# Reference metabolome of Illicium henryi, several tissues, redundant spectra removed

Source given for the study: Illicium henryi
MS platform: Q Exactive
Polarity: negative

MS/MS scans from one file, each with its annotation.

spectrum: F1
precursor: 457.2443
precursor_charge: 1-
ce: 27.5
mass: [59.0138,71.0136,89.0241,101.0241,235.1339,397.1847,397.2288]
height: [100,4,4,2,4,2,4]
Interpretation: C23H37O9-; most likely C23H38O9 as [M-H]-. No structure assigned.
Peak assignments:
- 59.0138: C2H3O2-

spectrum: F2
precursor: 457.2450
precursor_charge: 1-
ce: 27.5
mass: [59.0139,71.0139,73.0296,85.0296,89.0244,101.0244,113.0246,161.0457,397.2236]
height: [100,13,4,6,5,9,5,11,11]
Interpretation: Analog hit: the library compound | CC1=CC2C(CC1OC1OC(CO)C(O)C(O)C1O)C(C)CC(=O)C2C(C)C | [M+HCOO]- | delta +14.0157 | +CH2. (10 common, 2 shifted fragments) That gives C22H36O7 ([M+HCOO]-). Suggests one more CH2 (methylated form or homolog).
Peak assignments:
- 59.0139: C2H3O2-
- 71.0139: C3H3O2-
- 73.0296: C3H5O2-
- 85.0296: C4H5O2-
- 89.0244: C3H5O3-
- 101.0244: C4H5O3-
- 113.0246: C5H5O3-
- 161.0457: C6H9O5-
- 397.2236: C21H33O7- (C2H4O2 lost)

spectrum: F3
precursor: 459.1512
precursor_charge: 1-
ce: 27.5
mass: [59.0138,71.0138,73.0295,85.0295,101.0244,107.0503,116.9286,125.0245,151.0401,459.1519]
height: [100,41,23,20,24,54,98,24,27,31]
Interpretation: C20H27O12-; most likely C20H28O12 as [M-H]-. No structure assigned.
Peak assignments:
- 59.0138: C2H3O2-
- 71.0138: C3H3O2-
- 73.0295: C3H5O2-
- 85.0295: C4H5O2-
- 101.0244: C4H5O3-
- 107.0503: C7H7O-
- 125.0245: C6H5O3-
- 151.0401: C8H7O3-
- 459.1519: C20H27O12- (precursor)
Possible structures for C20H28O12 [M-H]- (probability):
- CC1OC(OCC2OC(Oc3ccc(CC(=O)O)cc3)C(O)C(O)C2O)C(O)C(O)C1O (in silico) 5%
- CC1OC(OCC2OC(OC(C(=O)O)c3ccccc3)C(O)C(O)C2O)C(O)C(O)C1O (in silico) 5%
- not listed 90%
